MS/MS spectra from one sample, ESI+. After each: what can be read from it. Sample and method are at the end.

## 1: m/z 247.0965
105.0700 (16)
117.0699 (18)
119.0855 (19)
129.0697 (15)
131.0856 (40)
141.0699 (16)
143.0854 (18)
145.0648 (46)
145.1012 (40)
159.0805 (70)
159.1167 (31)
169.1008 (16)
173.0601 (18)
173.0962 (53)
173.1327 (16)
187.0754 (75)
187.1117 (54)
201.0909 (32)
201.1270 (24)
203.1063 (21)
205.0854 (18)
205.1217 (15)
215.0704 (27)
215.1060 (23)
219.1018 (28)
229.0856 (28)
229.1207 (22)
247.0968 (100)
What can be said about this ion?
Assigned ions: 187.0754 C12H11O2+, 173.0962 C12H13O+, 159.0805 C11H11O+. Composition C14H15O4+; not identified further. Confidence 1.00. Eluted at 360 s.

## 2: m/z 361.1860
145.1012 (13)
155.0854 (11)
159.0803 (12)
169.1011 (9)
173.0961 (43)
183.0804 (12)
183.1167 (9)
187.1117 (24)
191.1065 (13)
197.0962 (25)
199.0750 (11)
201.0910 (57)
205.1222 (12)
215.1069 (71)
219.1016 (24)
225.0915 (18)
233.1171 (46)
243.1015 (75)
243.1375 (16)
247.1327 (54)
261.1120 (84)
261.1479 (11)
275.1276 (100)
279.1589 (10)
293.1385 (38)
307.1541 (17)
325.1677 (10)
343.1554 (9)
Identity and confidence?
Fragment formulas: 275.1276 C16H19O4+, 261.1120 C15H17O4+, 247.1327 C15H19O3+, 243.1015 C15H15O3+, 233.1171 C14H17O3+, 215.1069 C14H15O2+. Likely formula C17H28O8 ([M+H]+, ion C17H29O8+). Confidence 0.96. Eluted at 340 s.

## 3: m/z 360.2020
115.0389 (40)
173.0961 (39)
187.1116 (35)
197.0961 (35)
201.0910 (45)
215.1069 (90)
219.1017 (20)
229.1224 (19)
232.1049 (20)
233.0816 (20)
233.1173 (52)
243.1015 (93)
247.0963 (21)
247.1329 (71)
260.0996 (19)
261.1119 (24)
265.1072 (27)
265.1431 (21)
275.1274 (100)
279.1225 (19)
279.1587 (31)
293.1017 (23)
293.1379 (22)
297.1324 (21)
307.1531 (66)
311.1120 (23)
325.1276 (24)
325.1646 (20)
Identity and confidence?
Fragment formulas: 275.1274 C16H19O4+, 243.1015 C15H15O3+. Likely formula C17H26O7 ([M+NH4]+, ion C17H30NO7+). Confidence 1.00. Eluted at 357 s.

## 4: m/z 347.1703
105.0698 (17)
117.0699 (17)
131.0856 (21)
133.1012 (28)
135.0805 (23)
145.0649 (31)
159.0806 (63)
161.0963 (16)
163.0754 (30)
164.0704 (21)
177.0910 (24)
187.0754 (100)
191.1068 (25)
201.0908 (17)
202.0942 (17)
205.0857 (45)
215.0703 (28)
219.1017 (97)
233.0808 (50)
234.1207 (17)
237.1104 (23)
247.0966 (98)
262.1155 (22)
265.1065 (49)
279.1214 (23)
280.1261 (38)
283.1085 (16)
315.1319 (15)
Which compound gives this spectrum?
Main product ions: 265.1065 C14H17O5+, 247.0966 C14H15O4+, 233.0808 C13H13O4+, 219.1017 C13H15O3+, 187.0754 C12H11O2+, 159.0806 C11H11O+. Likely formula C16H26O8 ([M+H]+, ion C16H27O8+). Confidence 0.97. Eluted at 366 s.

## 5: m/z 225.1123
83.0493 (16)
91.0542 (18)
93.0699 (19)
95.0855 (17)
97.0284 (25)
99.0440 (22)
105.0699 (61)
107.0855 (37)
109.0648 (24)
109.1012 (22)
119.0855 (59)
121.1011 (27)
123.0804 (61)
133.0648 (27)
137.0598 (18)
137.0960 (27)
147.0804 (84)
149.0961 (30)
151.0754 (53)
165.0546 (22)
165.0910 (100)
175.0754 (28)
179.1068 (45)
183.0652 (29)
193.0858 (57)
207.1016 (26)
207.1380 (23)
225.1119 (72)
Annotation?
Best ion formula, uncertain: C12H17O4+. Another ion of the same compound would help confirm this. Confidence 0.54. Eluted at 345 s.

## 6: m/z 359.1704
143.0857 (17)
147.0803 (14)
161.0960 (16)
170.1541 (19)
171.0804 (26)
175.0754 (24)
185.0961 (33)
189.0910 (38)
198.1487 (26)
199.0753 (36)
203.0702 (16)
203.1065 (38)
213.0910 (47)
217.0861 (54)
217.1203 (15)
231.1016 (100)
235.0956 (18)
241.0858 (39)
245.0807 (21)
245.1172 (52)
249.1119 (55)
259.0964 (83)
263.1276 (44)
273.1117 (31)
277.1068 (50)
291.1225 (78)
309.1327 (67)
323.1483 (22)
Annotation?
Peaks explained: 309.1327 C16H21O6+, 291.1225 C16H19O5+, 259.0964 C15H15O4+, 249.1119 C14H17O4+, 245.1172 C15H17O3+, 231.1016 C14H15O3+. Likely formula C17H26O8 ([M+H]+, ion C17H27O8+). Confidence 0.94. Eluted at 357 s.

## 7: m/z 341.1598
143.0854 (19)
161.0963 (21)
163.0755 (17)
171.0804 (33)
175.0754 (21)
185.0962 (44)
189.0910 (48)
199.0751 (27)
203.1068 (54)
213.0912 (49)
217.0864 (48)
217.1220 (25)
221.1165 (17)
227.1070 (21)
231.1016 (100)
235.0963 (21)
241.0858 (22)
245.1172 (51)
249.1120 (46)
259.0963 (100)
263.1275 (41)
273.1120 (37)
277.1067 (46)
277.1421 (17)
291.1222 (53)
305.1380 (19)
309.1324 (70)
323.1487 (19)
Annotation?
Assigned ions: 309.1324 C16H21O6+, 259.0963 C15H15O4+, 231.1016 C14H15O3+. Composition C17H25O7+; not identified further. Confidence 1.00. Eluted at 366 s.

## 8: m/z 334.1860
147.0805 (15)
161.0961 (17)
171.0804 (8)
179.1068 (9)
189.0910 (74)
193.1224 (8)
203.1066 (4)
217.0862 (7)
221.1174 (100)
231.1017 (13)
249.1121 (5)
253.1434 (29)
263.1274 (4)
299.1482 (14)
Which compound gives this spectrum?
Fragment formulas: 253.1434 C14H21O4+, 221.1174 C13H17O3+, 189.0910 C12H13O2+. Composition C15H28NO7+; not identified further. Confidence 0.99. Eluted at 339 s.

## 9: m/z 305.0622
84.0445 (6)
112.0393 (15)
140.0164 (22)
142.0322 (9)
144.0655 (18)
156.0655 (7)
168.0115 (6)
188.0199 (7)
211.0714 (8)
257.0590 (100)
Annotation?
Main product ions: 257.0590 C10H13N2O4S+, 211.0714 C9H11N2O4+, 144.0655 C6H10NO3+, 142.0322 C6H8NOS+, 140.0164 C6H6NOS+, 112.0393 C5H6NO2+. Composition C11H17N2O4S2+; not identified further. Confidence 0.91. Eluted at 347 s.

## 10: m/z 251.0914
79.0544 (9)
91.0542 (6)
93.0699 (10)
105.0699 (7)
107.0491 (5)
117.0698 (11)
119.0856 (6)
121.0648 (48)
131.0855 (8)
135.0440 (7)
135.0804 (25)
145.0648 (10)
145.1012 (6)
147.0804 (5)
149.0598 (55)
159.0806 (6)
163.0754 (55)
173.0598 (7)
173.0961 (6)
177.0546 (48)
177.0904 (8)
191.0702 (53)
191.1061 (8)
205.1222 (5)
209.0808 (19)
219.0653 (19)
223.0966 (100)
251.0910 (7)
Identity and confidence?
Fragment formulas: 223.0966 C12H15O4+, 191.0702 C11H11O3+, 163.0754 C10H11O2+, 149.0598 C9H9O2+. Composition C13H15O5+; not identified further. Confidence 1.00. Eluted at 356 s.

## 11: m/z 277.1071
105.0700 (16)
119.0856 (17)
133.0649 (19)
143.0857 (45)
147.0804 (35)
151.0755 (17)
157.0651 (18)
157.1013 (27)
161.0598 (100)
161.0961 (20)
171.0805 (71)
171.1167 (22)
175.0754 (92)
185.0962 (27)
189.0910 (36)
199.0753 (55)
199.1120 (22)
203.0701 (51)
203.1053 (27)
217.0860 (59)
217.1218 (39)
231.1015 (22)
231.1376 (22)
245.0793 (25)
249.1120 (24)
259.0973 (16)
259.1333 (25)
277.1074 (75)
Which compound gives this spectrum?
Peaks explained: 175.0754 C11H11O2+, 161.0598 C10H9O2+. Composition C15H17O5+; not identified further. Confidence 1.00. Co-elutes with scan 7, which gives this ion as a fragment: possibly formed in the source. Eluted at 363 s.

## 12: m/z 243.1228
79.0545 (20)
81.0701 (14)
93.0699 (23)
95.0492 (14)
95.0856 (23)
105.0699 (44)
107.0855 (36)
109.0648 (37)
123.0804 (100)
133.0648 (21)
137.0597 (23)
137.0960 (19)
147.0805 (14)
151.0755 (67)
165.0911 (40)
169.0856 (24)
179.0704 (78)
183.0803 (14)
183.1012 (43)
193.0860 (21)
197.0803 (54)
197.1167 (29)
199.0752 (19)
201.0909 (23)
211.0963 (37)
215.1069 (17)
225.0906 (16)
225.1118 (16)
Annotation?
Fragments: 197.0803 C10H13O4+, 183.1012 C10H15O3+, 179.0704 C10H11O3+, 151.0755 C9H11O2+, 123.0804 C8H11O+, 105.0699 C8H9+. Likely formula C12H18O5 ([M+H]+, ion C12H19O5+). Confidence 0.94. Eluted at 367 s.

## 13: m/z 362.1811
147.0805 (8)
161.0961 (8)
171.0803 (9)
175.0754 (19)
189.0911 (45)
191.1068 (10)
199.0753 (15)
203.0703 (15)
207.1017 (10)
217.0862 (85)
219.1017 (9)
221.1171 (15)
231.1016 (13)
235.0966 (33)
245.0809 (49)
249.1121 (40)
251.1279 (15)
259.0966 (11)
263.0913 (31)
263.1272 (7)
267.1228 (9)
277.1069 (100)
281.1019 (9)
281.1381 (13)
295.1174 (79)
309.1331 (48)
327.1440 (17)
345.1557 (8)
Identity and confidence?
Main product ions: 277.1069 C15H17O5+, 217.0862 C13H13O3+. Likely formula C16H24O8 ([M+NH4]+, ion C16H28NO8+). Confidence 1.00. Eluted at 351 s.

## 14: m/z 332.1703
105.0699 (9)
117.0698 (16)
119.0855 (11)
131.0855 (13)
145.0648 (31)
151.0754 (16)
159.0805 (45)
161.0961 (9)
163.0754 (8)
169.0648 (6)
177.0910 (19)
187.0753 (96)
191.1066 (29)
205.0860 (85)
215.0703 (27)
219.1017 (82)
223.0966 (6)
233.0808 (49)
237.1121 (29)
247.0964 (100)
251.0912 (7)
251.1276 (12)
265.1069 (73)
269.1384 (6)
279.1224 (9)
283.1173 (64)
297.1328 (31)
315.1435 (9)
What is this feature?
Peaks explained: 283.1173 C14H19O6+, 265.1069 C14H17O5+, 247.0964 C14H15O4+, 219.1017 C13H15O3+, 205.0860 C12H13O3+, 187.0753 C12H11O2+. Likely formula C15H22O7 ([M+NH4]+, ion C15H26NO7+). Confidence 1.00. Eluted at 345 s.

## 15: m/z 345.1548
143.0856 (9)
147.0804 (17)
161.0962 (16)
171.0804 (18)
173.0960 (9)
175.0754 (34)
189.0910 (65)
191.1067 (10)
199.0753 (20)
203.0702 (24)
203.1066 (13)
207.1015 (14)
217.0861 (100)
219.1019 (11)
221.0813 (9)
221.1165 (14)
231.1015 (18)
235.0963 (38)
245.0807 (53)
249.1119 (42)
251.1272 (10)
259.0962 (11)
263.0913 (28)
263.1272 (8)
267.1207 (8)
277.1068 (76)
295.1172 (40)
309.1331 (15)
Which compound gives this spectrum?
Likely formula C16H24O8 ([M+H]+, ion C16H25O8+). Class: Carboxylic acids and derivatives. Confidence 0.99. Eluted at 352 s.

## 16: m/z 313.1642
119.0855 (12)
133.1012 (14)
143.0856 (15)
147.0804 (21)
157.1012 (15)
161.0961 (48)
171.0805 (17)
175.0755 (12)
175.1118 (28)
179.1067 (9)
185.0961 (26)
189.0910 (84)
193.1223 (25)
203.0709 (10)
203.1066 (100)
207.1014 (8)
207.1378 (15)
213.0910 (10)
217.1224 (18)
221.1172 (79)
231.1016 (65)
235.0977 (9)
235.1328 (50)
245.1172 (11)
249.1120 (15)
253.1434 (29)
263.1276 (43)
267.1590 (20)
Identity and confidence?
Fragment formulas: 221.1172 C13H17O3+, 203.1066 C13H15O2+. Composition C16H25O6+; not identified further. Confidence 1.00. Eluted at 350 s.

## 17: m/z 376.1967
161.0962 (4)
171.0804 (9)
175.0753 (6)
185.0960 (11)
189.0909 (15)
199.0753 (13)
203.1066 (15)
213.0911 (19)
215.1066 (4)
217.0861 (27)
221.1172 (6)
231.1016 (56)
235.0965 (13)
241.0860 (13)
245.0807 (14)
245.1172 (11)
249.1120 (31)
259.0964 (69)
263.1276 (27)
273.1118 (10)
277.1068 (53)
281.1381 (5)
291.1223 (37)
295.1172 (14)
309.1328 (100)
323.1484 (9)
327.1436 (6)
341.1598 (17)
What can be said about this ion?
Main product ions: 309.1328 C16H21O6+, 259.0964 C15H15O4+, 231.1016 C14H15O3+. Likely formula C17H26O8 ([M+NH4]+, ion C17H30NO8+). Confidence 0.98. Eluted at 365 s.

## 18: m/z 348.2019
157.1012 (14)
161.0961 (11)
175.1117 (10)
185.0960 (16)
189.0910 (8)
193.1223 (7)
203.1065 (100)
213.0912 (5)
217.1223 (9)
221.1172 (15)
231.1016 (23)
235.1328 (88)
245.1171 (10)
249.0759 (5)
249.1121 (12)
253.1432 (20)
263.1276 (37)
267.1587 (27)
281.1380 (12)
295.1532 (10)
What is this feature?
Fragment formulas: 267.1587 C15H23O4+, 263.1276 C15H19O4+, 253.1432 C14H21O4+, 235.1328 C14H19O3+, 231.1016 C14H15O3+, 203.1065 C13H15O2+. Likely formula C16H26O7 ([M+NH4]+, ion C16H30NO7+). Confidence 0.99. Eluted at 349 s.

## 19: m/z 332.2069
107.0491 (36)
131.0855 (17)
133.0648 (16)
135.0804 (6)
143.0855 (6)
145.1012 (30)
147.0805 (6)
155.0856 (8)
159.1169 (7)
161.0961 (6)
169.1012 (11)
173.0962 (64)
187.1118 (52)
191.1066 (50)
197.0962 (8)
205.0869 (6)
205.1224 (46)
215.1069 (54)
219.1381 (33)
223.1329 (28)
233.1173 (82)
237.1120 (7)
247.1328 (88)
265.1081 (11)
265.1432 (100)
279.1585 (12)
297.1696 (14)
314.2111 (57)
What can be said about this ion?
Assigned ions: 265.1432 C15H21O4+, 247.1328 C15H19O3+, 233.1173 C14H17O3+. Likely formula C16H26O6 ([M+NH4]+, ion C16H30NO6+). Confidence 0.98. Eluted at 364 s.

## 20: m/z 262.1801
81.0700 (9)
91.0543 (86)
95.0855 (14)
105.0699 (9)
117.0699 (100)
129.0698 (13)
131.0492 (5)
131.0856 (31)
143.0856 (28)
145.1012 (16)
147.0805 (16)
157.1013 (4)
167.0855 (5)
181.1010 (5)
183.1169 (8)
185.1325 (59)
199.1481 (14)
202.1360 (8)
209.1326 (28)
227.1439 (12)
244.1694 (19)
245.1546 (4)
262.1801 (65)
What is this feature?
Fragments: 185.1325 C14H17+, 131.0856 C10H11+, 117.0699 C9H9+, 91.0543 C7H7+. Composition C16H24NO2+; not identified further. Confidence 1.00. Eluted at 354 s.

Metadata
Source given for the study: environmental samples
MS platform: Q Exactive
Study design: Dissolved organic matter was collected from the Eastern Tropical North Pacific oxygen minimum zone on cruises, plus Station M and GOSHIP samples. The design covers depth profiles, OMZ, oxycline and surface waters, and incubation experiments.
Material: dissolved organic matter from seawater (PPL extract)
Extract: solid phase extraction (PPL), methanol
Method: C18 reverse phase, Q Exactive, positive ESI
Dataset: Lab ETNP 2017 and 2018
Tags: DOM, marine metabolomes
